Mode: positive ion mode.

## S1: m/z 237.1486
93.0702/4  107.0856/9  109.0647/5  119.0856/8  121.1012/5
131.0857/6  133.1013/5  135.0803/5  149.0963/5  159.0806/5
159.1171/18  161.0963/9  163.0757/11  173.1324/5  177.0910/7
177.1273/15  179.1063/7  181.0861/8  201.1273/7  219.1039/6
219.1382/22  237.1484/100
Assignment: C14H21O3+; most likely C14H20O3 as [M+H]+. No structure assigned. (p = 0.88). Observed at 6.2 min.
Peaks: 237.1484 C14H21O3+ precursor | 219.1382 C14H19O2+ (H2O lost) | 201.1273 C14H17O+ (2 H2O lost) | 181.0861 C10H13O3+ (C4H8 lost) | 179.1063 C11H15O2+ (C3H6O lost) | 177.1273 C12H17O+ (C2H4O2 lost) | 177.0910 C11H13O2+ (C3H8O lost) | 173.1324 C13H17+ (CH2O2 + H2O lost) | 163.0757 C10H11O2+ (C4H10O lost) | 161.0963 C11H13O+ (C3H8O2 lost) | 159.1171 C12H15+ (C2H6O3 lost) | 159.0806 C11H11O+ (C3H10O2 lost) | 149.0963 C10H13O+ (C4H8O2 lost) | 135.0803 C9H11O+ | 133.1013 C10H13+ | 131.0857 C10H11+ | 121.1012 C9H13+ | 119.0856 C9H11+ | 109.0647 C7H9O+ | 107.0856 C8H11+ | 93.0702 C7H9+

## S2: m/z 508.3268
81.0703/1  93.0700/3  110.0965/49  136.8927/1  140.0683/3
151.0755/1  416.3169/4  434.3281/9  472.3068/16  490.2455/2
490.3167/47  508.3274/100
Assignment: The ion is C28H46NO7+. (p = 1.00). Observed at 6.3 min.
Peaks: 508.3274 C28H46NO7+ precursor | 490.3167 C28H44NO6+ (H2O lost) | 472.3068 C28H42NO5+ (2 H2O lost) | 434.3281 C26H44NO4+ (C2H2O3 lost) | 416.3169 C26H42NO3+ (C2H4O4 lost) | 110.0965 C7H12N+ | 93.0700 C7H9+

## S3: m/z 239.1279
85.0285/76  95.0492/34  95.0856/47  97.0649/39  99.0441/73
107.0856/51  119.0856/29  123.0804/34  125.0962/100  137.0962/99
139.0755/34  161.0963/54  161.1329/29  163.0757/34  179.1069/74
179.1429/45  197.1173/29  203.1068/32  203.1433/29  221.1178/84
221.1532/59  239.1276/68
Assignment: C13H19O4+; most likely C13H18O4 as [M+H]+. No structure assigned. (p = 0.93). Observed at 6.3 min.
Peaks: 239.1276 C13H19O4+ precursor | 221.1178 C13H17O3+ (H2O lost) | 203.1068 C13H15O2+ (2 H2O lost) | 197.1173 C11H17O3+ (C2H2O lost) | 179.1069 C11H15O2+ (C2H4O2 lost) | 163.0757 C10H11O2+ (C3H8O2 lost) | 161.1329 C12H17+ (CH2O4 lost) | 161.0963 C11H13O+ (C2H6O3 lost) | 139.0755 C8H11O2+ | 137.0962 C9H13O+ | 125.0962 C8H13O+ | 123.0804 C8H11O+ | 119.0856 C9H11+ | 107.0856 C8H11+ | 99.0441 C5H7O2+ | 97.0649 C6H9O+ | 95.0856 C7H11+ | 95.0492 C6H7O+ | 85.0285 C4H5O2+

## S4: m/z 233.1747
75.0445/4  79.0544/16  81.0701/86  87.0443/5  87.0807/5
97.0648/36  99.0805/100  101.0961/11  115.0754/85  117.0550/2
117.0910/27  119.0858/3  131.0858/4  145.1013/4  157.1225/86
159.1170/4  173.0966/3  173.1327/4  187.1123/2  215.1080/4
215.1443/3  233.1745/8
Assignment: The ion is C12H25O4+. (p = 0.99). Observed at 6.3 min.
Peaks: 233.1745 C12H25O4+ precursor | 157.1225 C9H17O2+ (C3H8O2 lost) | 131.0858 C10H11+ | 117.0910 C6H13O2+ | 115.0754 C6H11O2+ | 101.0961 C6H13O+ | 99.0805 C6H11O+ | 97.0648 C6H9O+ | 87.0807 C5H11O+ | 87.0443 C4H7O2+ | 81.0701 C6H9+ | 79.0544 C6H7+ | 75.0445 C3H7O2+

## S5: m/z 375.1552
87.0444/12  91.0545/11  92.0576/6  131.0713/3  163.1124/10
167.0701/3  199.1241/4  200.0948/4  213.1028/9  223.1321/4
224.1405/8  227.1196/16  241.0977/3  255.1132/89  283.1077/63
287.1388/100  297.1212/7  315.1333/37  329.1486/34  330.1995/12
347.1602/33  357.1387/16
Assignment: C19H23N2O6+; most likely C19H22N2O6 as [M+H]+. No structure assigned. (p = 0.89). Observed at 6.3 min.
Peaks: 347.1602 C18H23N2O5+ (CO lost) | 329.1486 C18H21N2O4+ (CH2O2 lost) | 315.1333 C17H19N2O4+ (C2H4O2 lost) | 287.1388 C16H19N2O3+ (C3H4O3 lost) | 283.1077 C16H15N2O3+ (C3H8O3 lost) | 255.1132 C15H15N2O2+ | 213.1028 C13H13N2O+ | 163.1124 C11H15O+ | 91.0545 C7H7+ | 87.0444 C4H7O2+
Possible structures for C19H22N2O6 [M+H]+ (probability): COC(=O)CCc1c(C=O)[nH]c(C=C2NC(=O)C(CCC(=O)O)=C2C)c1C (in silico) (8%) | Cc1c(C=O)[nH]c(Cc2[nH]c(C=O)c(C)c2CCC(=O)O)c1CCC(=O)O (4%) | COC(=O)CCc1c(C=C2NC(=O)C(C)=C2CCC(=O)O)[nH]c(C=O)c1C (in silico) (3%) | COC(=O)CCC1=C(C)C(=O)NC1=Cc1[nH]c(C=O)c(C)c1CCC(=O)O (in silico) (3%) | something else (82%)

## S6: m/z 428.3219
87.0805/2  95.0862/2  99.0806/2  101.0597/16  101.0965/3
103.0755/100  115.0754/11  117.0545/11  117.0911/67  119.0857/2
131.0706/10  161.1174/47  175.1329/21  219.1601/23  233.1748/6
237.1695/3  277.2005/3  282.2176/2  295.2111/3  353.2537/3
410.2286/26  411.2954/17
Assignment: C20H46NO8+; most likely C20H42O8 as [M+NH4]+. No structure assigned. (p = 0.98). Observed at 6.4 min.
Peaks: 411.2954 C20H43O8+ (NH3 lost) | 233.1748 C12H25O4+ | 219.1601 C11H23O4+ | 175.1329 C9H19O3+ | 161.1174 C8H17O3+ | 131.0706 C6H11O3+ | 117.0911 C6H13O2+ | 117.0545 C5H9O3+ | 115.0754 C6H11O2+ | 103.0755 C5H11O2+ | 101.0597 C5H9O2+

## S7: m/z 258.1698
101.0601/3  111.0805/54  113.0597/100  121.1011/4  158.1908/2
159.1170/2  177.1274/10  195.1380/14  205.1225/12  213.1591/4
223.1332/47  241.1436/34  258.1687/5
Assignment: The ion is C13H24NO4+. (p = 1.00). Observed at 6.4 min.
Peaks: 258.1687 C13H24NO4+ precursor | 241.1436 C13H21O4+ (NH3 lost) | 223.1332 C13H19O3+ (H2O + NH3 lost) | 205.1225 C13H17O2+ (2 H2O + NH3 lost) | 195.1380 C12H19O2+ (CH5NO2 lost) | 177.1274 C12H17O+ (CH7NO3 lost) | 121.1011 C9H13+ | 113.0597 C6H9O2+ | 111.0805 C7H11O+

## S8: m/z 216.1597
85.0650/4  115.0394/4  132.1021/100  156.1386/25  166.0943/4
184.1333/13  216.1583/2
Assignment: C11H22NO3+; most likely C11H21NO3 as [M+H]+. No structure assigned. (p = 0.99). Observed at 6.4 min.
Peaks: 216.1583 C11H22NO3+ precursor | 184.1333 C10H18NO2+ (CH4O lost) | 156.1386 C9H18NO+ (C2H4O2 lost) | 132.1021 C6H14NO2+ (C5H8O lost) | 115.0394 C5H7O3+ | 85.0650 C5H9O+

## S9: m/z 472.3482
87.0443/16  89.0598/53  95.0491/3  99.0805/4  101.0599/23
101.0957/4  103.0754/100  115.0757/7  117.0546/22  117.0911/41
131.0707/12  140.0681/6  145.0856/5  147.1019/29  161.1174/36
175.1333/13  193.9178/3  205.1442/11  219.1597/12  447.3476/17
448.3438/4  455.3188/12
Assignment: C22H50NO9+; most likely C22H46O9 as [M+NH4]+. No structure assigned. Class: Organooxygen compounds. (p = 0.93). Observed at 6.5 min.
Peaks: 219.1597 C11H23O4+ | 205.1442 C10H21O4+ | 175.1333 C9H19O3+ | 161.1174 C8H17O3+ | 147.1019 C7H15O3+ | 145.0856 C7H13O3+ | 131.0707 C6H11O3+ | 117.0911 C6H13O2+ | 117.0546 C5H9O3+ | 115.0757 C6H11O2+ | 103.0754 C5H11O2+ | 101.0957 C6H13O+ | 101.0599 C5H9O2+ | 99.0805 C6H11O+ | 89.0598 C4H9O2+ | 87.0443 C4H7O2+

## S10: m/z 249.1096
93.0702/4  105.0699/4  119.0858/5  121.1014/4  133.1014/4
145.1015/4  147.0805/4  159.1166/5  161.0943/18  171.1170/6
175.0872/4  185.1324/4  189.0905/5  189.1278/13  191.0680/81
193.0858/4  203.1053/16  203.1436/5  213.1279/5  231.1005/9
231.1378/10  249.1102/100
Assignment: C12H18NaO4+; most likely C12H18O4 as [M+Na]+. No structure assigned. (p = 0.96). Observed at 6.5 min.
Peaks: 249.1102 C12H18NaO4+ precursor | 203.1053 C11H16NaO2+ (CH2O2 lost) | 193.0858 C11H13O3+ (CH5NaO lost) | 191.0680 C9H12NaO3+ (C3H6O lost) | 189.0905 C12H13O2+ (H5NaO2 lost) | 161.0943 C9H14NaO+ (C3H4O3 lost) | 147.0805 C10H11O+ | 145.1015 C11H13+ | 133.1014 C10H13+ | 121.1014 C9H13+ | 119.0858 C9H11+ | 105.0699 C8H9+ | 93.0702 C7H9+

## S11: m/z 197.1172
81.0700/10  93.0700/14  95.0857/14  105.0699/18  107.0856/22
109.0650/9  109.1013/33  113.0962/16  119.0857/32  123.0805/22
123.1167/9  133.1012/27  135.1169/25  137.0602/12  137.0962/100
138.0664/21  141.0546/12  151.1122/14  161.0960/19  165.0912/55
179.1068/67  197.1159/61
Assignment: No confident match or formula. Observed at 6.5 min.

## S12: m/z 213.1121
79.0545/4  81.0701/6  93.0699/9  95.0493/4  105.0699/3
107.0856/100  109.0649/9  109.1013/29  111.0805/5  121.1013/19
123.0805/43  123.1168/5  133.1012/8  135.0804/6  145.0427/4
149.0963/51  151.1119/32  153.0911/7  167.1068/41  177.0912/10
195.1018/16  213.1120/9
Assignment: C11H17O4+; most likely C11H16O4 as [M+H]+. No structure assigned. (p = 0.92). Observed at 6.5 min.
Peaks: 213.1120 C11H17O4+ precursor | 195.1018 C11H15O3+ (H2O lost) | 177.0912 C11H13O2+ (2 H2O lost) | 167.1068 C10H15O2+ (CH2O2 lost) | 153.0911 C9H13O2+ (C2H4O2 lost) | 151.1119 C10H15O+ (CH2O3 lost) | 149.0963 C10H13O+ (CH2O2 + H2O lost) | 135.0804 C9H11O+ (C2H6O3 lost) | 133.1012 C10H13+ (CH4O4 lost) | 123.1168 C9H15+ (C2H2O4 lost) | 123.0805 C8H11O+ (C3H6O3 lost) | 121.1013 C9H13+ (C2H4O4 lost) | 111.0805 C7H11O+ | 109.1013 C8H13+ | 109.0649 C7H9O+ | 107.0856 C8H11+ | 93.0699 C7H9+ | 81.0701 C6H9+

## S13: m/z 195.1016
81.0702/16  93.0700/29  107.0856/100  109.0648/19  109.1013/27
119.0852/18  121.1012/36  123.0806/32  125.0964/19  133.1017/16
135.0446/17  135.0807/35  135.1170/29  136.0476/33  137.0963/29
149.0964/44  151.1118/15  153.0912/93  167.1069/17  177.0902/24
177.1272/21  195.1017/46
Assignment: The ion is C11H15O3+. (p = 1.00) Possibly an in-source product of S12. Observed at 6.5 min.
Peaks: 195.1017 C11H15O3+ precursor | 177.0902 C11H13O2+ (H2O lost) | 167.1069 C10H15O2+ (CO lost) | 153.0912 C9H13O2+ (C2H2O lost) | 151.1118 C10H15O+ (CO2 lost) | 149.0964 C10H13O+ (CH2O2 lost) | 137.0963 C9H13O+ (C2H2O2 lost) | 135.0807 C9H11O+ (C2H4O2 lost) | 135.0446 C8H7O2+ (C3H8O lost) | 133.1017 C10H13+ (CH2O3 lost) | 125.0964 C8H13O+ (C3H2O2 lost) | 123.0806 C8H11O+ (C3H4O2 lost) | 121.1012 C9H13+ (C2H2O3 lost) | 119.0852 C9H11+ (C2H4O3 lost) | 109.1013 C8H13+ (C3H2O3 lost) | 109.0648 C7H9O+ (C4H6O2 lost) | 107.0856 C8H11+ (C3H4O3 lost) | 93.0700 C7H9+ | 81.0702 C6H9+

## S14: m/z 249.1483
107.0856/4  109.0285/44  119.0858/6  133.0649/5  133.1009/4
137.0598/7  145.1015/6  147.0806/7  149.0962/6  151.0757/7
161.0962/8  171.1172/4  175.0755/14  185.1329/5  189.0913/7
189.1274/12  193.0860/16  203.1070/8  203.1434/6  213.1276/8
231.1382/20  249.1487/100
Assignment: The ion is C15H21O3+. (p = 1.00). Observed at 6.5 min.
Peaks: 249.1487 C15H21O3+ precursor | 231.1382 C15H19O2+ (H2O lost) | 213.1276 C15H17O+ (2 H2O lost) | 203.1434 C14H19O+ (CH2O2 lost) | 203.1070 C13H15O2+ (C2H6O lost) | 193.0860 C11H13O3+ (C4H8 lost) | 189.1274 C13H17O+ (C2H4O2 lost) | 189.0913 C12H13O2+ (C3H8O lost) | 185.1329 C14H17+ (CH2O2 + H2O lost) | 175.0755 C11H11O2+ (C4H10O lost) | 171.1172 C13H15+ (C2H6O3 lost) | 161.0962 C11H13O+ (C4H8O2 lost) | 151.0757 C9H11O2+ (C6H10O lost) | 149.0962 C10H13O+ | 147.0806 C10H11O+ | 145.1015 C11H13+ | 137.0598 C8H9O2+ | 133.1009 C10H13+ | 133.0649 C9H9O+ | 119.0858 C9H11+ | 109.0285 C6H5O2+ | 107.0856 C8H11+

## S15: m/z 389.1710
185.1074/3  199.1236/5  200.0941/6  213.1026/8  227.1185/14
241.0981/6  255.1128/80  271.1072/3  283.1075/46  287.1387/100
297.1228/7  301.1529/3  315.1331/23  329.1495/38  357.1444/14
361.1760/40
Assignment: C20H25N2O6+; most likely C20H24N2O6 as [M+H]+. No structure assigned. (p = 0.90). Observed at 6.6 min.
Peaks: 361.1760 C19H25N2O5+ (CO lost) | 357.1444 C19H21N2O5+ (CH4O lost) | 329.1495 C18H21N2O4+ (C2H4O2 lost) | 315.1331 C17H19N2O4+ (C3H6O2 lost) | 297.1228 C17H17N2O3+ (C3H8O3 lost) | 287.1387 C16H19N2O3+ | 283.1075 C16H15N2O3+ | 255.1128 C15H15N2O2+ | 241.0981 C14H13N2O2+ | 227.1185 C14H15N2O+ | 213.1026 C13H13N2O+ | 199.1236 C13H15N2+

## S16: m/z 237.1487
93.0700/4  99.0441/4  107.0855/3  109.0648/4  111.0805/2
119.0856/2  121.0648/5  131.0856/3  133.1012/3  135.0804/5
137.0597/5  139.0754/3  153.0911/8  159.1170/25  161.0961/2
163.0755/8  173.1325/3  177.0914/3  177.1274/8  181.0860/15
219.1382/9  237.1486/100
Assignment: The ion is C14H21O3+. (p = 1.00). Observed at 6.6 min.
Peaks: 237.1486 C14H21O3+ precursor | 219.1382 C14H19O2+ (H2O lost) | 181.0860 C10H13O3+ (C4H8 lost) | 177.1274 C12H17O+ (C2H4O2 lost) | 177.0914 C11H13O2+ (C3H8O lost) | 173.1325 C13H17+ (CH2O2 + H2O lost) | 163.0755 C10H11O2+ (C4H10O lost) | 161.0961 C11H13O+ (C3H8O2 lost) | 159.1170 C12H15+ (C2H6O3 lost) | 153.0911 C9H13O2+ (C5H8O lost) | 139.0754 C8H11O2+ (C6H10O lost) | 137.0597 C8H9O2+ | 135.0804 C9H11O+ | 133.1012 C10H13+ | 131.0856 C10H11+ | 121.0648 C8H9O+ | 119.0856 C9H11+ | 111.0805 C7H11O+ | 109.0648 C7H9O+ | 107.0855 C8H11+ | 99.0441 C5H7O2+ | 93.0700 C7H9+

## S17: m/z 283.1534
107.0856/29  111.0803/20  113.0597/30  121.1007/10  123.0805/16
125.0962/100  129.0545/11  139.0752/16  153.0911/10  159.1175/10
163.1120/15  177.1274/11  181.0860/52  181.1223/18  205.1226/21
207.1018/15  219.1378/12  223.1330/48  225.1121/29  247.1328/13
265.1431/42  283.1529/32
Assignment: The ion is C15H23O5+. (p = 1.00). Observed at 6.6 min.
Peaks: 283.1529 C15H23O5+ precursor | 265.1431 C15H21O4+ (H2O lost) | 247.1328 C15H19O3+ (2 H2O lost) | 225.1121 C12H17O4+ (C3H6O lost) | 223.1330 C13H19O3+ (C2H4O2 lost) | 219.1378 C14H19O2+ (CH2O2 + H2O lost) | 207.1018 C12H15O3+ (C3H8O2 lost) | 205.1226 C13H17O2+ (C2H6O3 lost) | 181.1223 C11H17O2+ | 181.0860 C10H13O3+ | 177.1274 C12H17O+ | 163.1120 C11H15O+ | 159.1175 C12H15+ | 153.0911 C9H13O2+ | 139.0752 C8H11O2+ | 129.0545 C6H9O3+ | 125.0962 C8H13O+ | 123.0805 C8H11O+ | 121.1007 C9H13+ | 113.0597 C6H9O2+ | 111.0803 C7H11O+ | 107.0856 C8H11+

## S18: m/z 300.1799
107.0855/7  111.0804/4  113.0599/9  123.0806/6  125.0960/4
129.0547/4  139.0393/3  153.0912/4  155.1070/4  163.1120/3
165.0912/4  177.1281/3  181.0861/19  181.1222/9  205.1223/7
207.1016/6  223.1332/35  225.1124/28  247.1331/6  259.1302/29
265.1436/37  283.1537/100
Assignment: C15H26NO5+; most likely C15H22O5 as [M+NH4]+. No structure assigned. (p = 0.98). Observed at 6.6 min.
Peaks: 283.1537 C15H23O5+ (NH3 lost) | 265.1436 C15H21O4+ (H2O + NH3 lost) | 247.1331 C15H19O3+ (2 H2O + NH3 lost) | 225.1124 C12H17O4+ (C3H9NO lost) | 223.1332 C13H19O3+ (C2H7NO2 lost) | 207.1016 C12H15O3+ (C3H11NO2 lost) | 205.1223 C13H17O2+ (C2H9NO3 lost) | 181.1222 C11H17O2+ | 181.0861 C10H13O3+ | 165.0912 C10H13O2+ | 155.1070 C9H15O2+ | 153.0912 C9H13O2+ | 129.0547 C6H9O3+ | 125.0960 C8H13O+ | 123.0806 C8H11O+ | 113.0599 C6H9O2+ | 111.0804 C7H11O+ | 107.0855 C8H11+

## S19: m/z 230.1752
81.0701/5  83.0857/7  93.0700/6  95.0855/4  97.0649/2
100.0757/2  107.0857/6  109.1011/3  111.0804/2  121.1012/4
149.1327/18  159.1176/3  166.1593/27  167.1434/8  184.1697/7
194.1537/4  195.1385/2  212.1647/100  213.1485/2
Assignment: C12H24NO3+; most likely C12H23NO3 as [M+H]+. No structure assigned. Class: Fatty Acyls. (p = 0.98). Observed at 6.6 min.
Peaks: 212.1647 C12H22NO2+ (H2O lost) | 194.1537 C12H20NO+ (2 H2O lost) | 184.1697 C11H22NO+ (CH2O2 lost) | 167.1434 C11H19O+ (CH5NO2 lost) | 166.1593 C11H20N+ (CH2O2 + H2O lost) | 149.1327 C11H17+ (CH7NO3 lost) | 107.0857 C8H11+ | 93.0700 C7H9+ | 83.0857 C6H11+ | 81.0701 C6H9+
Possible structures for C12H23NO3 [M+H]+ (probability): 12-amino-12-oxododecanoic acid, NC(=O)CCCCCCCCCCC(=O)O (in silico) (21%) | something else (79%)

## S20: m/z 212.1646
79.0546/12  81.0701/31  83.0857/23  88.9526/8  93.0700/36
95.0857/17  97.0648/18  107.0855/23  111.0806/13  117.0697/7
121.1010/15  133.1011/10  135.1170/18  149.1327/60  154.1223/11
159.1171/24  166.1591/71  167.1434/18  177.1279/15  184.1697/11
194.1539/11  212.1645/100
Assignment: The ion is C12H22NO2+. (p = 1.00) Co-elutes with S19, which gives this ion as a fragment: possibly formed in the source. Observed at 6.6 min.
Peaks: 212.1645 C12H22NO2+ precursor | 194.1539 C12H20NO+ (H2O lost) | 184.1697 C11H22NO+ (CO lost) | 177.1279 C12H17O+ (H2O + NH3 lost) | 167.1434 C11H19O+ (CH3NO lost) | 166.1591 C11H20N+ (CH2O2 lost) | 159.1171 C12H15+ (2 H2O + NH3 lost) | 154.1223 C9H16NO+ (C3H6O lost) | 149.1327 C11H17+ (CH5NO2 lost) | 135.1170 C10H15+ (C2H7NO2 lost) | 133.1011 C10H13+ (C2H9NO2 lost) | 121.1010 C9H13+ (C3H9NO2 lost) | 117.0697 C9H9+ (C3H13NO2 lost) | 111.0806 C7H11O+ | 107.0855 C8H11+ | 97.0648 C6H9O+ | 95.0857 C7H11+ | 93.0700 C7H9+ | 83.0857 C6H11+ | 81.0701 C6H9+ | 79.0546 C6H7+

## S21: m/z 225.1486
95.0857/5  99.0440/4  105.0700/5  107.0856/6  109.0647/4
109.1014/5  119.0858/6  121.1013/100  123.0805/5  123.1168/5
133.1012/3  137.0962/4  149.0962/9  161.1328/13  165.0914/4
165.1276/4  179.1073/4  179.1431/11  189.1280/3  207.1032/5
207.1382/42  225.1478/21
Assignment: C13H21O3+; most likely C13H20O3 as [M+H]+. No structure assigned. (p = 0.94). Observed at 6.6 min.
Peaks: 225.1478 C13H21O3+ precursor | 207.1382 C13H19O2+ (H2O lost) | 179.1431 C12H19O+ (CH2O2 lost) | 161.1328 C12H17+ (CH2O2 + H2O lost) | 149.0962 C10H13O+ (C3H8O2 lost) | 123.1168 C9H15+ | 123.0805 C8H11O+ | 121.1013 C9H13+ | 119.0858 C9H11+ | 109.1014 C8H13+ | 107.0856 C8H11+ | 105.0700 C8H9+ | 95.0857 C7H11+

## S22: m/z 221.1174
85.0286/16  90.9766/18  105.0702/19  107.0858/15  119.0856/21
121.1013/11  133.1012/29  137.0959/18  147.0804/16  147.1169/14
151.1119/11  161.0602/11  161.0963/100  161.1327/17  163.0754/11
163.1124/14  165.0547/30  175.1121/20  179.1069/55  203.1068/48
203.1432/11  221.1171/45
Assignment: The ion is C13H17O3+. (p = 1.00). Observed at 6.6 min.
Peaks: 221.1171 C13H17O3+ precursor | 203.1068 C13H15O2+ (H2O lost) | 179.1069 C11H15O2+ (C2H2O lost) | 175.1121 C12H15O+ (CH2O2 lost) | 165.0547 C9H9O3+ (C4H8 lost) | 163.1124 C11H15O+ (C2H2O2 lost) | 163.0754 C10H11O2+ (C3H6O lost) | 161.0963 C11H13O+ (C2H4O2 lost) | 161.0602 C10H9O2+ (C3H8O lost) | 151.1119 C10H15O+ (C3H2O2 lost) | 147.1169 C11H15+ (C2H2O3 lost) | 147.0804 C10H11O+ (C3H6O2 lost) | 137.0959 C9H13O+ (C4H4O2 lost) | 133.1012 C10H13+ (C3H4O3 lost) | 121.1013 C9H13+ | 119.0856 C9H11+ | 107.0858 C8H11+ | 105.0702 C8H9+ | 85.0286 C4H5O2+
Possible structures for C13H16O3 [M+H]+ (probability): CC(=O)C=CC12OC1(C)C=CC(=O)C2(C)C (18%) | something else (82%)

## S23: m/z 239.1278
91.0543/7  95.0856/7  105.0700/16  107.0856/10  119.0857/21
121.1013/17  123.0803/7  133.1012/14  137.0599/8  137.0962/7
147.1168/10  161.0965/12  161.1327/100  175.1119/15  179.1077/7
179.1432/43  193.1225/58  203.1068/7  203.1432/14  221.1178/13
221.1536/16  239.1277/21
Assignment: C13H19O4+; most likely C13H18O4 as [M+H]+. No structure assigned. (p = 0.84). Observed at 6.7 min.
Peaks: 239.1277 C13H19O4+ precursor | 221.1178 C13H17O3+ (H2O lost) | 203.1068 C13H15O2+ (2 H2O lost) | 193.1225 C12H17O2+ (CH2O2 lost) | 179.1077 C11H15O2+ (C2H4O2 lost) | 175.1119 C12H15O+ (CH2O2 + H2O lost) | 161.1327 C12H17+ (CH2O4 lost) | 161.0965 C11H13O+ (C2H6O3 lost) | 147.1168 C11H15+ (C2H4O4 lost) | 137.0962 C9H13O+ | 137.0599 C8H9O2+ | 133.1012 C10H13+ | 123.0803 C8H11O+ | 121.1013 C9H13+ | 119.0857 C9H11+ | 107.0856 C8H11+ | 105.0700 C8H9+ | 95.0856 C7H11+ | 91.0543 C7H7+
Possible structures for C13H18O4 [M+H]+ (probability): CC12CCC(=O)C(CCC(=O)O)C1CCC2=O (19%) | something else (81%)

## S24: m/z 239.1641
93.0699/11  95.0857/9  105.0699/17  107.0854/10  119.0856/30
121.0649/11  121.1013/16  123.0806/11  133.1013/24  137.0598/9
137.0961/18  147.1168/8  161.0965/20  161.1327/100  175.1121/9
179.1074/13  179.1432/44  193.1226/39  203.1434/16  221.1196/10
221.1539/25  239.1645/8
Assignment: The ion is C14H23O3+. (p = 0.99). Observed at 6.7 min.
Peaks: 239.1645 C14H23O3+ precursor | 221.1539 C14H21O2+ (H2O lost) | 203.1434 C14H19O+ (2 H2O lost) | 193.1226 C12H17O2+ (C2H6O lost) | 179.1432 C12H19O+ (C2H4O2 lost) | 179.1074 C11H15O2+ (C3H8O lost) | 175.1121 C12H15O+ (C2H8O2 lost) | 161.1327 C12H17+ (C2H6O3 lost) | 161.0965 C11H13O+ (C3H10O2 lost) | 147.1168 C11H15+ (C3H8O3 lost) | 137.0961 C9H13O+ | 137.0598 C8H9O2+ | 133.1013 C10H13+ | 123.0806 C8H11O+ | 121.1013 C9H13+ | 121.0649 C8H9O+ | 119.0856 C9H11+ | 107.0854 C8H11+ | 105.0699 C8H9+ | 95.0857 C7H11+ | 93.0699 C7H9+

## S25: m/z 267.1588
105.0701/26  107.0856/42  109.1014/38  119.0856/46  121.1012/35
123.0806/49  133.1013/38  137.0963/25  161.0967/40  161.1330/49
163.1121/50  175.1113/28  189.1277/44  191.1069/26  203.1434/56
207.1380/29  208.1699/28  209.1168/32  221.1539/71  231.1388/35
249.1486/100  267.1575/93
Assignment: Not annotated. Observed at 6.7 min.

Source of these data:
Organism or sample type: Pseudo-nitzschia delicatissima
Mass spectrometer: Q-Exactive
Sample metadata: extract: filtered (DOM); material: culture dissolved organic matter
Data set: Pseudonitzschia Metabolomes
